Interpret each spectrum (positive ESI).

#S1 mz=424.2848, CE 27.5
67.0551 | 10 C5H7+; 70.0660 | 23 C4H8N+; 79.0549 | 10 C6H7+; 81.0706 | 16 C6H9+; 91.0547 | 17 C7H7+; 93.0705 | 13 C7H9+
100.0762 | 16 C5H10NO+; 105.0703 | 39 C8H9+; 107.0861 | 14 C8H11+; 119.0859 | 24 C9H11+; 128.0709 | 19 C6H10NO2+; 131.0856 | 17 C10H11+
133.1013 | 14 C10H13+; 142.0865 | 10 C7H12NO2+; 143.0855 | 12 C11H11+; 145.1013 | 18 C11H13+; 154.0865 | 29 C8H12NO2+; 157.1009 | 12 C12H13+
173.1322 | 11 C13H17+; 194.1181 | 16 C11H16NO2+; 332.2222 | 100 C20H30NO3+ loss of C7H8; 424.2846 | 78 precursor
What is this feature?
Ion formula C27H38NO3+; adduct and structure open. (p = 0.99).

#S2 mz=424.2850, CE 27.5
67.0551 | 13 C5H7+; 70.0660 | 25 C4H8N+; 79.0550 | 15 C6H7+; 81.0708 | 17 C6H9+; 91.0548 | 23 C7H7+; 93.0705 | 18 C7H9+
100.0762 | 17 C5H10NO+; 105.0703 | 38 C8H9+; 107.0861 | 15 C8H11+; 119.0858 | 25 C9H11+; 128.0708 | 20 C6H10NO2+; 131.0856 | 18 C10H11+
133.1013 | 17 C10H13+; 143.0859 | 14 C11H11+; 145.1017 | 21 C11H13+; 154.0866 | 34 C8H12NO2+; 157.1012 | 14 C12H13+; 194.1184 | 18 C11H16NO2+
314.2119 | 14 C20H28NO2+; 332.2219 | 100 C20H30NO3+ loss of C7H8; 406.2755 | 17 C27H36NO2+ loss of H2O; 424.2849 | 83 precursor
Best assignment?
Ion formula C27H38NO3+; adduct and structure open. (p = 0.99).

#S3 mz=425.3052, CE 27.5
55.0552 | 13 C4H7+; 67.0550 | 26 C5H7+; 69.0707 | 25 C5H9+; 79.0550 | 13 C6H7+; 81.0706 | 74 C6H9+; 91.0548 | 9 C7H7+
93.0705 | 35 C7H9+; 95.0861 | 60 C7H11+; 105.0704 | 17 C8H9+; 107.0860 | 26 C8H11+; 109.1016 | 42 C8H13+; 119.0857 | 16 C9H11+
121.1014 | 26 C9H13+; 123.1172 | 19 C9H15+; 133.1012 | 11 C10H13+; 135.1171 | 22 C10H15+; 137.1327 | 10 C10H17+; 147.1170 | 10 C11H15+
149.1328 | 20 C11H17+; 167.0705 | 100 C9H11O3+; 207.1016 | 9 C12H15O3+; 425.3039 | 14 precursor
What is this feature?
Likely formula C28H40O3 ([M+H]+, ion C28H41O3+). (p = 0.91).
Candidates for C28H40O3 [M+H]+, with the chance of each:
45% COC1=CC(=O)C(C)=C(CC=C(C)CCC=C(C)CCC=C(C)CCC=C(C)C)C1=O
3% COC1=CC(=O)C(CC=C(C)CCC=C(C)CCC=C(C)CCC=C(C)C)=C(C)C1=O (in silico)
52% none of these

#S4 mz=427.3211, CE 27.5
55.0551 | 3; 67.0551 | 6 C5H7+; 69.0707 | 15 C5H9+; 81.0706 | 9 C6H9+; 93.0705 | 4 C7H9+; 95.0861 | 11 C7H11+
105.0704 | 3; 109.1016 | 6 C8H13+; 111.1172 | 3; 121.1015 | 3; 123.0808 | 10 C8H11O+; 123.1171 | 5 C9H15+
135.0806 | 5 C9H11O+; 139.1118 | 3; 151.0755 | 100 C9H11O2+; 177.0912 | 7 C11H13O2+; 189.0911 | 3; 191.1068 | 43 C12H15O2+
205.1225 | 9 C13H17O2+; 285.1852 | 3; 303.1951 | 5 C19H27O3+; 427.3213 | 12 precursor
What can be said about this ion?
Ion formula C28H43O3+; adduct and structure open. Likely class: Prenol lipids. (p = 1.00).
Candidates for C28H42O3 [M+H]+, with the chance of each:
17% 13'-Hydroxy-gamma-tocotrienol, CC(=CCCC(C)=CCCC(C)=CCCC1(C)CCc2cc(O)c(C)c(C)c2O1)CO
83% none of these

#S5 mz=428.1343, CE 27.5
123.0445 | 7 C7H7O2+; 139.0390 | 100 C7H7O3+; 151.0390 | 8 C8H7O3+; 153.0548 | 9 C8H9O3+; 163.0390 | 19 C9H7O3+; 165.0549 | 9 C9H9O3+
181.0648 | 8 C13H9O+; 199.0761 | 6 C13H11O2+; 201.0549 | 11 C12H9O3+; 225.0783 | 6; 227.0704 | 7 C14H11O3+; 229.0498 | 6 C13H9O4+
243.0657 | 6 C14H11O4+; 270.0758 | 9 C15H12NO4+; 272.0917 | 10 C15H14NO4+; 273.0756 | 16 C15H13O5+; 290.1023 | 32 C15H16NO5+; 375.0863 | 8 C22H15O6+ loss of 2 H2O + NH3
393.0971 | 17 C22H17O7+ loss of H2O + NH3; 410.1235 | 45 C22H20NO7+ loss of H2O; 411.1071 | 8 C22H19O8+ loss of NH3; 428.1340 | 9 precursor
Which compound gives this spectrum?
Ion formula C22H22NO8+; adduct and structure open. (p = 0.99).

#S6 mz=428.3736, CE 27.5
55.0551 | 22 C4H7+; 57.0708 | 26 C4H9+; 58.0659 | 6 C3H8N+; 60.0453 | 34 C2H6NO+; 74.0609 | 31 C3H8NO+; 79.0548 | 6 C6H7+
81.0705 | 10 C6H9+; 86.0605 | 9 C4H8NO+; 87.0811 | 97 C5H11O+; 88.0763 | 26 C4H10NO+; 95.0862 | 7 C7H11+; 113.0002 | 33
139.0392 | 6 C7H7O3+; 142.1226 | 16 C8H16NO+; 169.0262 | 27; 174.1489 | 22 C9H20NO2+; 261.2208 | 8; 298.2742 | 5 C18H36NO2+
324.2896 | 7 C20H38NO2+; 342.3003 | 15 C20H40NO3+ loss of C5H10O; 396.3484 | 24 C24H46NO3+ loss of CH4O; 428.3737 | 100 precursor
Best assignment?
Ion formula C25H50NO4+; adduct and structure open. (p = 0.99).

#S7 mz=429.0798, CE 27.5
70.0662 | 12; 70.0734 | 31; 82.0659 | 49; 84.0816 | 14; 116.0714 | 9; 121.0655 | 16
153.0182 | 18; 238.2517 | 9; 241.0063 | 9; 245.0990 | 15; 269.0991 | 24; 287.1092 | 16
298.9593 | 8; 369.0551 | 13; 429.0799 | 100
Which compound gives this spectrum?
No annotation.

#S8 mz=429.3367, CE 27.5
55.0551 | 4 C4H7+; 67.0551 | 8 C5H7+; 69.0707 | 7 C5H9+; 81.0706 | 12 C6H9+; 93.0704 | 5 C7H9+; 95.0861 | 15 C7H11+
105.0703 | 3; 107.0859 | 3; 109.1016 | 5 C8H13+; 121.1014 | 3; 123.0807 | 10 C8H11O+; 123.1171 | 5 C9H15+
135.0806 | 7 C9H11O+; 151.0754 | 100 C9H11O2+; 165.0911 | 4 C10H13O2+; 177.0911 | 17 C11H13O2+; 189.0912 | 4 C12H13O2+; 191.1067 | 42 C12H15O2+
203.1068 | 6 C13H15O2+; 205.1224 | 16 C13H17O2+; 231.1379 | 4 C15H19O2+; 429.3376 | 14 precursor
Best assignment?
Ion formula C28H45O3+; adduct and structure open. Likely class: Prenol lipids. (p = 0.99).

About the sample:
Source given for the study: Calliandra haematocephala
MS platform: Q Exactive
Dataset: Reference metabolome of Calliandra haematocephala, several tissues, redundant spectra removed
